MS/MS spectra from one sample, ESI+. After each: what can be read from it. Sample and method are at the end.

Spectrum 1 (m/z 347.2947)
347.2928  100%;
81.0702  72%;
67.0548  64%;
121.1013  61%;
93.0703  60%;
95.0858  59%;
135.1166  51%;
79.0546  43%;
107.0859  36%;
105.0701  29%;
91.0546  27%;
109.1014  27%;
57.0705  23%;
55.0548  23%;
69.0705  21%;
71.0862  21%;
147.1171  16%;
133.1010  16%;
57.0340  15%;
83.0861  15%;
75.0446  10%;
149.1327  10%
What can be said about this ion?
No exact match. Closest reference: FA 20:3;O ([M+H-H2O]+ 305.2475), shifted by +42.0470 (+C3H6). That gives C23H39O2+. Suggests C3H6 more (longer chain). The formula is firmer than the structure. RT 6.9 min.
Annotated peaks: 347.2928 = precursor | 149.1327 = C11H17+ | 147.1171 = C11H15+ | 135.1166 = C10H15+ | 133.1010 = C10H13+ | 121.1013 = C9H13+ | 109.1014 = C8H13+ | 107.0859 = C8H11+ | 105.0701 = C8H9+ | 95.0858 = C7H11+ | 93.0703 = C7H9+ | 91.0546 = C7H7+ | 83.0861 = C6H11+ | 81.0702 = C6H9+ | 79.0546 = C6H7+ | 71.0862 = C5H11+ | 69.0705 = C5H9+ | 67.0548 = C5H7+ | 57.0705 = C4H9+ | 55.0548 = C4H7+

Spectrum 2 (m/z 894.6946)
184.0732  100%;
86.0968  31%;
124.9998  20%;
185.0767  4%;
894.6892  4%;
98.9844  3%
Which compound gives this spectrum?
Composition C50H98NNaO8P+; not identified further. Class: Glycerophospholipids. Another ion of the same compound would help confirm this. RT 4.4 min.
Annotated peaks: 894.6892 = precursor | 86.0968 = C5H12N+

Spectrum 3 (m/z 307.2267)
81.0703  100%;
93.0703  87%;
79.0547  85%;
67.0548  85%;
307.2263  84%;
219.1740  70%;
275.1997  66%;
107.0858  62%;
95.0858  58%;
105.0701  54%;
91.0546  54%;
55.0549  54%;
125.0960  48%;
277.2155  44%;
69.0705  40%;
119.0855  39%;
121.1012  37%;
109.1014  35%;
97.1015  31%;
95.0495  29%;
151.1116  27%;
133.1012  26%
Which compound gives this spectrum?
Composition C19H31O3+; not identified further. RT 3.1 min.
Annotated peaks: 307.2263 = precursor | 277.2155 = C18H29O2+ | 219.1740 = C15H23O+ | 151.1116 = C10H15O+ | 133.1012 = C10H13+ | 125.0960 = C8H13O+ | 121.1012 = C9H13+ | 119.0855 = C9H11+ | 109.1014 = C8H13+ | 107.0858 = C8H11+ | 105.0701 = C8H9+ | 97.1015 = C7H13+ | 95.0858 = C7H11+ | 95.0495 = C6H7O+ | 93.0703 = C7H9+ | 91.0546 = C7H7+ | 81.0703 = C6H9+ | 79.0547 = C6H7+ | 69.0705 = C5H9+ | 67.0548 = C5H7+ | 55.0549 = C4H7+

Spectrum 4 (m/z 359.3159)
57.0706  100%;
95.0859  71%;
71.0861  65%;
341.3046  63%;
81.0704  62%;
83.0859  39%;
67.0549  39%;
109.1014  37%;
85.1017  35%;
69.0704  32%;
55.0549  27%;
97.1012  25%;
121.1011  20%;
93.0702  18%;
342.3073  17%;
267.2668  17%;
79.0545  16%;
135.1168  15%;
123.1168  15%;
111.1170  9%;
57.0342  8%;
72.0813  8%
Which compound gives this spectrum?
Tentative: MG 18:0 (C21H42O4, [M+H]+). RT 6.5 min.
Annotated peaks: 341.3046 = C21H41O3+ | 135.1168 = C10H15+ | 123.1168 = C9H15+ | 121.1011 = C9H13+ | 111.1170 = C8H15+ | 109.1014 = C8H13+ | 97.1012 = C7H13+ | 95.0859 = C7H11+ | 85.1017 = C6H13+ | 83.0859 = C6H11+ | 81.0704 = C6H9+ | 71.0861 = C5H11+ | 69.0704 = C5H9+ | 67.0549 = C5H7+ | 57.0706 = C4H9+ | 57.0342 = C3H5O+ | 55.0549 = C4H7+

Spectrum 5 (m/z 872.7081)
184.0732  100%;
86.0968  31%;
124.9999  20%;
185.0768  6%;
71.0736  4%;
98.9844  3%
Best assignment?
[M+H]+ of PC 42:1, C50H98NO8P (rule-based lipid annotation). RT 4.4 min.
Annotated peaks: 184.0732 = C5H15NO4P+ | 124.9999 = C2H6O4P+ | 86.0968 = C5H12N+

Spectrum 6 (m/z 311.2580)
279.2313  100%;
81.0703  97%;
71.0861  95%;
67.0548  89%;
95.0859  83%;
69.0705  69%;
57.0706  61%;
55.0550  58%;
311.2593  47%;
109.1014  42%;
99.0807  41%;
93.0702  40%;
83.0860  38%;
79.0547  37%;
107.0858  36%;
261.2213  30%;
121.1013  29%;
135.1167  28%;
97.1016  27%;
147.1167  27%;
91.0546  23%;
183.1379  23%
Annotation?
Composition C19H35O3+; not identified further. RT 3.3 min.
Annotated peaks: 311.2593 = precursor | 279.2313 = C18H31O2+ | 261.2213 = C18H29O+ | 183.1379 = C11H19O2+ | 147.1167 = C11H15+ | 135.1167 = C10H15+ | 121.1013 = C9H13+ | 109.1014 = C8H13+ | 107.0858 = C8H11+ | 99.0807 = C6H11O+ | 97.1016 = C7H13+ | 95.0859 = C7H11+ | 93.0702 = C7H9+ | 91.0546 = C7H7+ | 83.0860 = C6H11+ | 81.0703 = C6H9+ | 79.0547 = C6H7+ | 71.0861 = C5H11+ | 69.0705 = C5H9+ | 67.0548 = C5H7+ | 57.0706 = C4H9+ | 55.0550 = C4H7+

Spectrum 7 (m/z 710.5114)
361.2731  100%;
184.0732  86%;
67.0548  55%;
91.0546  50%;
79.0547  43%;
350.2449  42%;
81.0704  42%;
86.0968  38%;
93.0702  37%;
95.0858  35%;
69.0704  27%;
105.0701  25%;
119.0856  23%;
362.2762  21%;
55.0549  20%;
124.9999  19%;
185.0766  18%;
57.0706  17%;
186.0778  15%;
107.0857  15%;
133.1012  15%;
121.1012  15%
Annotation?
Composition C40H73NO7P+; not identified further. Class: Glycerophospholipids. RT 3.8 min.
Annotated peaks: 361.2731 = C23H37O3+ | 350.2449 = C17H37NO4P+ | 184.0732 = C5H15NO4P+ | 133.1012 = C10H13+ | 124.9999 = C2H6O4P+ | 121.1012 = C9H13+ | 119.0856 = C9H11+ | 107.0857 = C8H11+ | 105.0701 = C8H9+ | 95.0858 = C7H11+ | 93.0702 = C7H9+ | 91.0546 = C7H7+ | 86.0968 = C5H12N+ | 81.0704 = C6H9+ | 79.0547 = C6H7+ | 69.0704 = C5H9+ | 67.0548 = C5H7+ | 57.0706 = C4H9+ | 55.0549 = C4H7+

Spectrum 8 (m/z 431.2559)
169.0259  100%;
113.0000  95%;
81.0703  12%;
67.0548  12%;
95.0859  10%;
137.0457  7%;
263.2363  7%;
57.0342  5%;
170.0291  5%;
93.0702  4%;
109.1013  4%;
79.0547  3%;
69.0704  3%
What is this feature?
Composition C22H40O6P+; not identified further. Another ion of the same compound would help confirm this. RT 3.3 min.
Annotated peaks: 263.2363 = C18H31O+ | 169.0259 = C4H10O5P+ | 113.0000 = CH6O4P+ | 95.0859 = C7H11+ | 81.0703 = C6H9+ | 67.0548 = C5H7+ | 57.0342 = C3H5O+

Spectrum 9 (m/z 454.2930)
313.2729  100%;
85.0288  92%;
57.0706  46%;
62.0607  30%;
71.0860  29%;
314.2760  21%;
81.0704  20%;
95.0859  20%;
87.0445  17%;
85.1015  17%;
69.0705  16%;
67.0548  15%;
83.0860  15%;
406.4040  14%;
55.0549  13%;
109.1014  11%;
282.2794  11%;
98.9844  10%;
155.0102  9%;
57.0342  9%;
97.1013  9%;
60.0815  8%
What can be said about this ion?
Composition C21H45NO7P+; not identified further. Class: Glycerophospholipids. RT 3.3 min.
Annotated peaks: 313.2729 = C19H37O3+ | 282.2794 = C18H36NO+ | 155.0102 = C3H8O5P+ | 109.1014 = C8H13+ | 98.9844 = H4O4P+ | 97.1013 = C7H13+ | 95.0859 = C7H11+ | 87.0445 = C4H7O2+ | 85.1015 = C6H13+ | 85.0288 = C4H5O2+ | 83.0860 = C6H11+ | 81.0704 = C6H9+ | 71.0860 = C5H11+ | 69.0705 = C5H9+ | 67.0548 = C5H7+ | 62.0607 = C2H8NO+ | 60.0815 = C3H10N+ | 57.0706 = C4H9+ | 57.0342 = C3H5O+ | 55.0549 = C4H7+

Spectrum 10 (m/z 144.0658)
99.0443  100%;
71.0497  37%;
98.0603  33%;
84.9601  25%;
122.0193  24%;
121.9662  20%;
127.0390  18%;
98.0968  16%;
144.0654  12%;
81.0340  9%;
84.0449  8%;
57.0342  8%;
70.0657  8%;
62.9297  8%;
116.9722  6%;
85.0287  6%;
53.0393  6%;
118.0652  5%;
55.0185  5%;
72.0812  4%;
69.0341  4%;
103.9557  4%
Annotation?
Composition C6H10NO3+; not identified further. RT 7.1 min.
Annotated peaks: 144.0654 = precursor | 127.0390 = C6H7O3+ | 99.0443 = C5H7O2+ | 85.0287 = C4H5O2+ | 81.0340 = C5H5O+ | 71.0497 = C4H7O+ | 69.0341 = C4H5O+ | 57.0342 = C3H5O+ | 55.0185 = C3H3O+ | 53.0393 = C4H5+

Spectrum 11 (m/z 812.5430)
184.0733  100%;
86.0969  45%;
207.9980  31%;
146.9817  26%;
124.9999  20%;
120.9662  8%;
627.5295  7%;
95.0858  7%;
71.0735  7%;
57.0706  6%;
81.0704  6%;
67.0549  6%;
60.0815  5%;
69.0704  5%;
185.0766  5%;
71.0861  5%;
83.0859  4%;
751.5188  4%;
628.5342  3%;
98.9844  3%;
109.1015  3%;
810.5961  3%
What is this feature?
Composition C44H79NO10P+; not identified further. Class: Glycerophospholipids. RT 5.6 min.
Annotated peaks: 184.0733 = C5H15NO4P+ | 124.9999 = C2H6O4P+ | 95.0858 = C7H11+ | 86.0969 = C5H12N+ | 83.0859 = C6H11+ | 81.0704 = C6H9+ | 71.0861 = C5H11+ | 69.0704 = C5H9+ | 67.0549 = C5H7+ | 60.0815 = C3H10N+ | 57.0706 = C4H9+

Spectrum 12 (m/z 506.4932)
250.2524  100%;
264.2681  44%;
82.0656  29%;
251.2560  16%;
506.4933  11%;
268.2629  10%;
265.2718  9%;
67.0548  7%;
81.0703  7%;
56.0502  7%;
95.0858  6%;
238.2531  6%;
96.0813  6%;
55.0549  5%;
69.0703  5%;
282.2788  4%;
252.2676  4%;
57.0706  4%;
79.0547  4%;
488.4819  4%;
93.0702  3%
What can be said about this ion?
Composition C33H64NO2+; not identified further. Class: Sphingolipids. RT 4.0 min.
Annotated peaks: 506.4933 = precursor | 282.2788 = C18H36NO+ | 268.2629 = C17H34NO+ | 264.2681 = C18H34N+ | 250.2524 = C17H32N+ | 238.2531 = C16H32N+ | 96.0813 = C6H10N+ | 95.0858 = C7H11+ | 82.0656 = C5H8N+ | 81.0703 = C6H9+ | 79.0547 = C6H7+ | 69.0703 = C5H9+ | 67.0548 = C5H7+ | 57.0706 = C4H9+ | 56.0502 = C3H6N+ | 55.0549 = C4H7+

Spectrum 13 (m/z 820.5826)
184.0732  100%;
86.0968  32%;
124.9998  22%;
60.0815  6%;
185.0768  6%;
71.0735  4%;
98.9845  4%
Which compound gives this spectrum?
Composition C47H83NO8P+; not identified further. Class: Glycerophospholipids. RT 3.9 min.
Annotated peaks: 184.0732 = C5H15NO4P+ | 124.9998 = C2H6O4P+ | 86.0968 = C5H12N+ | 60.0815 = C3H10N+

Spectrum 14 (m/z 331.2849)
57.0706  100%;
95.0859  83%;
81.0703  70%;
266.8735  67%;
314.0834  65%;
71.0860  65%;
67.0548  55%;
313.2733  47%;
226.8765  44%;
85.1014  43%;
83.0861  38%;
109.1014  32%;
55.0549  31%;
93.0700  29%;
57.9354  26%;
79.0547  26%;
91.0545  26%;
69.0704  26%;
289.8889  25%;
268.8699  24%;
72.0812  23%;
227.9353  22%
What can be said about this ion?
Level 4: C19H38O4 | [M+H]+. RT 6.0 min.
Annotated peaks: 313.2733 = C19H37O3+ | 109.1014 = C8H13+ | 95.0859 = C7H11+ | 93.0700 = C7H9+ | 91.0545 = C7H7+ | 85.1014 = C6H13+ | 83.0861 = C6H11+ | 81.0703 = C6H9+ | 79.0547 = C6H7+ | 71.0860 = C5H11+ | 69.0704 = C5H9+ | 67.0548 = C5H7+ | 57.0706 = C4H9+ | 55.0549 = C4H7+

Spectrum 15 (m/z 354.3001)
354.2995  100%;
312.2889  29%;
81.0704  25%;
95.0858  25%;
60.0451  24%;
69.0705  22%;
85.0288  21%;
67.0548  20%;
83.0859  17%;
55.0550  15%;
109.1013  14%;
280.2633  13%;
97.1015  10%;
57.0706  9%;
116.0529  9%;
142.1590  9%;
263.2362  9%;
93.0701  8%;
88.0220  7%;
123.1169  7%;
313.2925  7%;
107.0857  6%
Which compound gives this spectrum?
Composition C21H40NO3+; not identified further. Class: Fatty Acyls. RT 3.4 min.
Annotated peaks: 354.2995 = precursor | 312.2889 = C19H38NO2+ | 280.2633 = C18H34NO+ | 263.2362 = C18H31O+ | 142.1590 = C9H20N+ | 123.1169 = C9H15+ | 109.1013 = C8H13+ | 107.0857 = C8H11+ | 97.1015 = C7H13+ | 95.0858 = C7H11+ | 93.0701 = C7H9+ | 85.0288 = C4H5O2+ | 83.0859 = C6H11+ | 81.0704 = C6H9+ | 69.0705 = C5H9+ | 67.0548 = C5H7+ | 60.0451 = C2H6NO+ | 57.0706 = C4H9+ | 55.0550 = C4H7+

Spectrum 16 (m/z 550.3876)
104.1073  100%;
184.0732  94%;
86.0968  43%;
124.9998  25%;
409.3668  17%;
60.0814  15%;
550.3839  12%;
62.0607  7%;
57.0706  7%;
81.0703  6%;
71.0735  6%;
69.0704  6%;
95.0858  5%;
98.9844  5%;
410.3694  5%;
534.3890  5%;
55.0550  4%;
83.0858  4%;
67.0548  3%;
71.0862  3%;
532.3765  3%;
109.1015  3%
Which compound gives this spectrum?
Composition C28H57NO7P+; not identified further. Class: Glycerophospholipids. RT 3.3 min.
Annotated peaks: 550.3839 = precursor | 409.3668 = C26H49O3+ | 184.0732 = C5H15NO4P+ | 124.9998 = C2H6O4P+ | 104.1073 = C5H14NO+ | 98.9844 = H4O4P+ | 95.0858 = C7H11+ | 86.0968 = C5H12N+ | 83.0858 = C6H11+ | 81.0703 = C6H9+ | 69.0704 = C5H9+ | 62.0607 = C2H8NO+ | 60.0814 = C3H10N+ | 57.0706 = C4H9+ | 55.0550 = C4H7+

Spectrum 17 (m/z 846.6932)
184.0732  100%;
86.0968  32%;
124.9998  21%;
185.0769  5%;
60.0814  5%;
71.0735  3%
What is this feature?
Ion C48H97NO8P+, likely [M+H]+ of C48H96NO8P; structure open. Class: Glycerophospholipids. RT 4.3 min.
Annotated peaks: 184.0732 = C5H15NO4P+ | 124.9998 = C2H6O4P+ | 86.0968 = C5H12N+ | 60.0814 = C3H10N+

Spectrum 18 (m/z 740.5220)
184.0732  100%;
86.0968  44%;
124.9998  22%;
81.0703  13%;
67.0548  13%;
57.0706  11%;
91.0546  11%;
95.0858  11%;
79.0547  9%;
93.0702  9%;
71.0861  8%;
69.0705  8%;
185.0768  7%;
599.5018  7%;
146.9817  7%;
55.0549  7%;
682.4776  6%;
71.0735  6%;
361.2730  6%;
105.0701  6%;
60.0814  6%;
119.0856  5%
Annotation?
Composition C41H75NO8P+; not identified further. Class: Glycerophospholipids. RT 3.6 min.
Annotated peaks: 599.5018 = C39H67O4+ | 361.2730 = C23H37O3+ | 184.0732 = C5H15NO4P+ | 124.9998 = C2H6O4P+ | 119.0856 = C9H11+ | 105.0701 = C8H9+ | 95.0858 = C7H11+ | 93.0702 = C7H9+ | 91.0546 = C7H7+ | 86.0968 = C5H12N+ | 81.0703 = C6H9+ | 79.0547 = C6H7+ | 71.0861 = C5H11+ | 69.0705 = C5H9+ | 67.0548 = C5H7+ | 60.0814 = C3H10N+ | 57.0706 = C4H9+ | 55.0549 = C4H7+

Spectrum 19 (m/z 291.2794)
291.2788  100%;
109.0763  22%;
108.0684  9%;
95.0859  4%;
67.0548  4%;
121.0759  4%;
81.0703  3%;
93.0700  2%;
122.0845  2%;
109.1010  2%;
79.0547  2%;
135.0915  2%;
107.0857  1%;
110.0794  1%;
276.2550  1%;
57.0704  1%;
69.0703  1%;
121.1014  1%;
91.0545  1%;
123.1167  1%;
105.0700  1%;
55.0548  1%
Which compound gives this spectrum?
Composition C19H35N2+; not identified further. RT 3.6 min.
Annotated peaks: 291.2788 = precursor | 135.0915 = C8H11N2+ | 123.1167 = C9H15+ | 121.1014 = C9H13+ | 121.0759 = C7H9N2+ | 109.1010 = C8H13+ | 109.0763 = C6H9N2+ | 108.0684 = C6H8N2+• | 107.0857 = C8H11+ | 95.0859 = C7H11+ | 93.0700 = C7H9+ | 91.0545 = C7H7+ | 81.0703 = C6H9+ | 79.0547 = C6H7+ | 69.0703 = C5H9+ | 67.0548 = C5H7+ | 57.0704 = C4H9+

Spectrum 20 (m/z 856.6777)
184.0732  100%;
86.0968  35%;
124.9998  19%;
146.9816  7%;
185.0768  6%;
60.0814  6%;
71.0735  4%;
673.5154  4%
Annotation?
Ion C49H95NO8P+, likely [M+H]+ of C49H94NO8P; structure open. Class: Glycerophospholipids. RT 4.3 min.
Annotated peaks: 184.0732 = C5H15NO4P+ | 124.9998 = C2H6O4P+ | 86.0968 = C5H12N+ | 60.0814 = C3H10N+

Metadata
Organism or sample type: Mus musculus
Instrument: Q Exactive Plus
Material: large intestine tissue
Intestine segment position: C
Treatment: benznidazole
Time: 10 days of treatment
Health: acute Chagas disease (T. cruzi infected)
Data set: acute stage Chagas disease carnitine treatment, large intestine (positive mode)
